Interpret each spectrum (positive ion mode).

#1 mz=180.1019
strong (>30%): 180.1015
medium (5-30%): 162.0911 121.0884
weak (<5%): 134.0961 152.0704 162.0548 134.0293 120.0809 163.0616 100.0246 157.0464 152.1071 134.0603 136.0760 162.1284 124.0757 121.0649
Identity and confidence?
Ion C10H14NO2+, likely [M+H]+ of C10H13NO2; structure open. Estimated probability 0.91. RT 0.9 min.
Peaks: 120.0809: C8H10N+ (loss of C2H4O2); 121.0649: C8H9O+ (loss of C2H5NO); 124.0757: C7H10NO+ (loss of C3H4O); 134.0603: C8H8NO+ (loss of C2H6O); 134.0961: C9H12N+ (loss of CH2O2); 136.0760: C8H10NO+ (loss of C2H4O); 152.0704: C8H10NO2+ (loss of C2H4); 152.1071: C9H14NO+ (loss of CO); 162.0911: C10H12NO+ (loss of H2O); 180.1015: C10H14NO2+ (precursor)
Structure candidates for C10H13NO2 [M+H]+, most likely first: fusaric acid, CCCCc1ccc(C(=O)O)nc1 (10%); 3-(5-ethyl-2-pyridinyl)propanoic acid, CCc1ccc(CCC(=O)O)nc1 (4%); other (86%)

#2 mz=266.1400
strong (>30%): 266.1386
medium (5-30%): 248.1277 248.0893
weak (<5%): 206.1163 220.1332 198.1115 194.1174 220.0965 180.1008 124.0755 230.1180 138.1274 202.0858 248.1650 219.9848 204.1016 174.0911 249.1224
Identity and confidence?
Ion formula C14H20NO4+; adduct and structure open. Estimated probability 0.99. RT 1.0 min.
Peaks: 124.0755: C7H10NO+; 138.1274: C9H16N+; 174.0911: C11H12NO+ (loss of C3H8O3); 180.1008: C10H14NO2+ (loss of C4H6O2); 194.1174: C11H16NO2+ (loss of C3H4O2); 198.1115: C10H16NO3+ (loss of C4H4O); 202.0858: C12H12NO2+ (loss of C2H8O2); 204.1016: C12H14NO2+ (loss of C2H6O2); 206.1163: C12H16NO2+ (loss of C2H4O2); 220.0965: C12H14NO3+ (loss of C2H6O); 220.1332: C13H18NO2+ (loss of CH2O2); 230.1180: C14H16NO2+ (loss of 2 H2O); 248.1277: C14H18NO3+ (loss of H2O); 266.1386: C14H20NO4+ (precursor)

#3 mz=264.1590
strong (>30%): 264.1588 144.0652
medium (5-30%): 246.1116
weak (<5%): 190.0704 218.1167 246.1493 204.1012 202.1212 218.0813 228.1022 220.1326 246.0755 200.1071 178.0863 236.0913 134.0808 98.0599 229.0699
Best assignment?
Ion formula C15H22NO3+; adduct and structure open. Estimated probability 0.94. RT 1.2 min.
Peaks: 144.0652: C6H10NO3+; 218.1167: C13H16NO2+ (loss of C2H6O); 246.1493: C15H20NO2+ (loss of H2O); 264.1588: C15H22NO3+ (precursor)

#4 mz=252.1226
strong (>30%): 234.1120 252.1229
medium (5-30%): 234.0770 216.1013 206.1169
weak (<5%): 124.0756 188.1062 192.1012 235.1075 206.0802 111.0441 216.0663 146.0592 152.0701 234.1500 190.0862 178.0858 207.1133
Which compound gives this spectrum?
Ion C13H18NO4+, likely [M+H]+ of C13H17NO4; structure open. Estimated probability 0.92. RT 1.6 min.
Peaks: 124.0756: C7H10NO+; 188.1062: C12H14NO+ (loss of CH2O2 + H2O); 206.1169: C12H16NO2+ (loss of CH2O2); 216.1013: C13H14NO2+ (loss of 2 H2O); 234.1120: C13H16NO3+ (loss of H2O); 252.1229: C13H18NO4+ (precursor)

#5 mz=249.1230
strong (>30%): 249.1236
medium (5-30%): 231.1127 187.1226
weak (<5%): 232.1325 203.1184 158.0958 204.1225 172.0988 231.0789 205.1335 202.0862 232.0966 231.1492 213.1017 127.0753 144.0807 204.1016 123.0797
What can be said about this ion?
Ion formula C13H17N2O3+; adduct and structure open. Estimated probability 1.00. RT 1.4 min.
Peaks: 123.0797: C8H11O+; 127.0753: C7H11O2+; 144.0807: C10H10N+; 158.0958: C11H12N+ (loss of C2H5NO3); 172.0988: C11H12N2+•; 187.1226: C12H15N2+ (loss of CH2O3); 202.0862: C12H12NO2+ (loss of CH5NO); 203.1184: C12H15N2O+ (loss of CH2O2); 204.1016: C12H14NO2+ (loss of CH3NO); 205.1335: C12H17N2O+ (loss of CO2); 213.1017: C13H13N2O+ (loss of 2 H2O); 231.1127: C13H15N2O2+ (loss of H2O); 232.0966: C13H14NO3+ (loss of NH3); 249.1236: C13H17N2O3+ (precursor)

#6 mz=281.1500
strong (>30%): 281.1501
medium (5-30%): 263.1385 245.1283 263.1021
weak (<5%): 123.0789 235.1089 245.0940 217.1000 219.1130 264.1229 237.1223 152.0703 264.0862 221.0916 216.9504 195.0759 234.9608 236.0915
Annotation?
Ion formula C14H21N2O4+; adduct and structure open. Estimated probability 0.95. RT 1.3 min.
Peaks: 152.0703: C8H10NO2+; 195.0759: C9H11N2O3+ (loss of C5H10O); 219.1130: C12H15N2O2+ (loss of C2H6O2); 221.0916: C11H13N2O3+ (loss of C3H8O); 236.0915: C12H14NO4+ (loss of C2H7N); 237.1223: C12H17N2O3+ (loss of C2H4O); 245.1283: C14H17N2O2+ (loss of 2 H2O); 263.1385: C14H19N2O3+ (loss of H2O); 264.1229: C14H18NO4+ (loss of NH3); 281.1501: C14H21N2O4+ (precursor)

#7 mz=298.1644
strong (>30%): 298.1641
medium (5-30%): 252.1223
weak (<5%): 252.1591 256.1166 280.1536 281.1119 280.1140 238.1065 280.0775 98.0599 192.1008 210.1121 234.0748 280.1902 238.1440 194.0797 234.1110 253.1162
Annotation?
Ion formula C15H24NO5+; adduct and structure open. Estimated probability 1.00. RT 1.2 min.
Peaks: 98.0599: C5H8NO+; 192.1008: C11H14NO2+; 210.1121: C11H16NO3+ (loss of C4H8O2); 234.1110: C13H16NO3+ (loss of C2H8O2); 238.1065: C12H16NO4+ (loss of C3H8O); 238.1440: C13H20NO3+ (loss of C2H4O2); 252.1223: C13H18NO4+ (loss of C2H6O); 252.1591: C14H22NO3+ (loss of CH2O2); 256.1166: C12H18NO5+ (loss of C3H6); 280.1536: C15H22NO4+ (loss of H2O); 298.1641: C15H24NO5+ (precursor)

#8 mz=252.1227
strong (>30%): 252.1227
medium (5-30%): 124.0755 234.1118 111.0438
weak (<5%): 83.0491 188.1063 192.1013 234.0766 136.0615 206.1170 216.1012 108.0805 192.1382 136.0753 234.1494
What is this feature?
Ion formula C13H18NO4+; adduct and structure open. Estimated probability 1.00. RT 1.2 min.
Peaks: 83.0491: C5H7O+; 111.0438: C6H7O2+; 124.0755: C7H10NO+; 188.1063: C12H14NO+ (loss of CH2O2 + H2O); 192.1013: C11H14NO2+ (loss of C2H4O2); 206.1170: C12H16NO2+ (loss of CH2O2); 216.1012: C13H14NO2+ (loss of 2 H2O); 234.1118: C13H16NO3+ (loss of H2O); 252.1227: C13H18NO4+ (precursor)

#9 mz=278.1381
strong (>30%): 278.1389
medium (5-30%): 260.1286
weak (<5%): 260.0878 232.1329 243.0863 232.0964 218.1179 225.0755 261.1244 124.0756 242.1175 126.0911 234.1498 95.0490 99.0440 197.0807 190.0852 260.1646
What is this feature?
Ion formula C15H20NO4+; adduct and structure open. Estimated probability 1.00. RT 1.1 min.
Peaks: 95.0490: C6H7O+; 99.0440: C5H7O2+; 124.0756: C7H10NO+; 126.0911: C7H12NO+; 190.0852: C11H12NO2+ (loss of C4H8O2); 197.0807: C10H13O4+ (loss of C5H7N); 218.1179: C13H16NO2+ (loss of C2H4O2); 232.0964: C13H14NO3+ (loss of C2H6O); 232.1329: C14H18NO2+ (loss of CH2O2); 242.1175: C15H16NO2+ (loss of 2 H2O); 260.1286: C15H18NO3+ (loss of H2O); 278.1389: C15H20NO4+ (precursor)

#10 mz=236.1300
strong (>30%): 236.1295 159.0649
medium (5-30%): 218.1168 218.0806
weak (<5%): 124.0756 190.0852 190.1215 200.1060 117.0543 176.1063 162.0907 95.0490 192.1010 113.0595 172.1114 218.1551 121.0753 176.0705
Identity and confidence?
Unknown. RT 1.4 min.

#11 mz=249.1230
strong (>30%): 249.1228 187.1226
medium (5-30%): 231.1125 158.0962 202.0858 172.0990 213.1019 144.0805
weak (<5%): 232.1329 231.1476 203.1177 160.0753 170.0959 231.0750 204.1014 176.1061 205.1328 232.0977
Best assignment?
Ion formula C13H17N2O3+; adduct and structure open. Estimated probability 1.00. RT 1.8 min.
Peaks: 144.0805: C10H10N+; 158.0962: C11H12N+ (loss of C2H5NO3); 160.0753: C10H10NO+ (loss of C3H7NO2); 170.0959: C12H12N+ (loss of CH5NO3); 172.0990: C11H12N2+•; 187.1226: C12H15N2+ (loss of CH2O3); 202.0858: C12H12NO2+ (loss of CH5NO); 203.1177: C12H15N2O+ (loss of CH2O2); 213.1019: C13H13N2O+ (loss of 2 H2O); 231.1125: C13H15N2O2+ (loss of H2O); 249.1228: C13H17N2O3+ (precursor)

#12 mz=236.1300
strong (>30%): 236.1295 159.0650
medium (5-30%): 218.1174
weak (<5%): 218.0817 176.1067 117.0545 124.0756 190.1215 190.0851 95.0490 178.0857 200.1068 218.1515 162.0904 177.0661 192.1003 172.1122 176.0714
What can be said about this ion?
No annotation. RT 1.3 min.

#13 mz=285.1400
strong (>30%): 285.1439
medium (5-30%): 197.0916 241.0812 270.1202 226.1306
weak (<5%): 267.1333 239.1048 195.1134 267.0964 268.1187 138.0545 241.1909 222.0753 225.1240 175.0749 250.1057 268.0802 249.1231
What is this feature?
Unassigned. RT 1.4 min.

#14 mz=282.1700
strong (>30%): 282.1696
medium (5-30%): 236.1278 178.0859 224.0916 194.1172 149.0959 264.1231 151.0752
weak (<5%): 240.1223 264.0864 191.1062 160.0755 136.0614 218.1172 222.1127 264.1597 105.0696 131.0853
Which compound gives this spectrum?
Ion formula C15H24NO4+; adduct and structure open. Estimated probability 1.00. RT 1.1 min.
Peaks: 105.0696: C8H9+; 131.0853: C10H11+; 149.0959: C10H13O+; 151.0752: C9H11O2+; 178.0859: C10H12NO2+; 191.1062: C12H15O2+ (loss of C3H9NO2); 194.1172: C11H16NO2+ (loss of C4H8O2); 218.1172: C13H16NO2+ (loss of C2H8O2); 222.1127: C12H16NO3+ (loss of C3H8O); 224.0916: C11H14NO4+ (loss of C4H10); 236.1278: C13H18NO3+ (loss of C2H6O); 240.1223: C12H18NO4+ (loss of C3H6); 264.1597: C15H22NO3+ (loss of H2O); 282.1696: C15H24NO4+ (precursor)

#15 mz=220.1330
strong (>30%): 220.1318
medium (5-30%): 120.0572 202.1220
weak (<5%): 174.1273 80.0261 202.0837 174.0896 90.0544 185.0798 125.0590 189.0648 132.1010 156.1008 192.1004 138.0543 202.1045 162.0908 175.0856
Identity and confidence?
Ion formula C13H18NO2+; adduct and structure open. Estimated probability 1.00. RT 1.4 min.
Peaks: 80.0261: C5H4O+•; 90.0544: C3H8NO2+; 120.0572: C8H8O+•; 125.0590: C7H9O2+ (loss of C6H9N); 132.1010: C6H14NO2+ (loss of C7H4); 138.0543: C7H8NO2+ (loss of C6H10); 156.1008: C8H14NO2+ (loss of C5H4); 162.0908: C10H12NO+ (loss of C3H6O); 174.1273: C12H16N+ (loss of CH2O2); 202.1220: C13H16NO+ (loss of H2O); 220.1318: C13H18NO2+ (precursor)

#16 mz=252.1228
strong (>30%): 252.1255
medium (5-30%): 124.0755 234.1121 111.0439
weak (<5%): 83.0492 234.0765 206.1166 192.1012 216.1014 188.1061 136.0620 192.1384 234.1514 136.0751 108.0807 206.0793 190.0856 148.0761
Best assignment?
Unknown. RT 1.1 min.

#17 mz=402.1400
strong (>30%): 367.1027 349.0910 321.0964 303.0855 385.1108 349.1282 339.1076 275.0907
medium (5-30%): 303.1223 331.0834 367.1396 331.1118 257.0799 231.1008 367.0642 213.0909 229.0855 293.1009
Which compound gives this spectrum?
Ion C17H24NO10+, likely [M+NH4]+ of C17H20O10; structure open. Estimated probability 0.99. RT 1.7 min.
Peaks: 213.0909: C14H13O2+; 229.0855: C14H13O3+; 231.1008: C14H15O3+; 257.0799: C15H13O4+; 275.0907: C15H15O5+; 293.1009: C15H17O6+; 303.0855: C16H15O6+ (loss of CH9NO4); 321.0964: C16H17O7+ (loss of CH7NO3); 339.1076: C16H19O8+ (loss of CH5NO2); 349.0910: C17H17O8+ (loss of 2 H2O + NH3); 367.1027: C17H19O9+ (loss of H2O + NH3); 385.1108: C17H21O10+ (loss of NH3)

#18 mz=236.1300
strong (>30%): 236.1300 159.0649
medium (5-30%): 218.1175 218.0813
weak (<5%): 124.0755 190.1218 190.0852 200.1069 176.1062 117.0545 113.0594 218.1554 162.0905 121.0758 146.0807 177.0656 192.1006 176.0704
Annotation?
Not annotated. RT 1.5 min.

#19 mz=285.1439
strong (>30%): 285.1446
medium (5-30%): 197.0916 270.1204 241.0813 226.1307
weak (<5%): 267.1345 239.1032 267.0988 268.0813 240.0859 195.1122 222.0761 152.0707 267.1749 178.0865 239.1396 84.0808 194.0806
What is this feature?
Best structure, with high confidence: Palythene, CC=CNC1=C(OC)C(=NCC(=O)O)CC(O)(CO)C1 (C13H20N2O5, [M+H]+). Class: Carboxylic acids and derivatives. Estimated probability 0.94. RT 1.3 min.
Peaks: 84.0808: C5H10N+; 152.0707: C8H10NO2+; 178.0865: C10H12NO2+; 194.0806: C10H12NO3+ (loss of C3H9NO2); 195.1122: C10H15N2O2+ (loss of C3H6O3); 197.0916: C9H13N2O3+ (loss of C4H8O2); 222.0761: C11H12NO4+ (loss of C2H9NO); 226.1307: C11H18N2O3+•; 239.1032: C11H15N2O4+ (loss of C2H6O); 239.1396: C12H19N2O3+ (loss of CH2O2); 240.0859: C11H14NO5+ (loss of C2H7N); 241.0813: C10H13N2O5+ (loss of C3H8); 267.1345: C13H19N2O4+ (loss of H2O); 270.1204: C12H18N2O5+•; 285.1446: C13H21N2O5+ (precursor)
Structure candidates for C13H20N2O5 [M+H]+, most likely first: Palythene, CC=CNC1=C(OC)C(=NCC(=O)O)CC(O)(CO)C1 (94%); other (6%)

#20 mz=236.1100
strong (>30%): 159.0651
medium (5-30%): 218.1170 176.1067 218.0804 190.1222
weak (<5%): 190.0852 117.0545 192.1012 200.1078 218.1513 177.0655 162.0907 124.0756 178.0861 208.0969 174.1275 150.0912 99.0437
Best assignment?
Unassigned. RT 1.0 min.
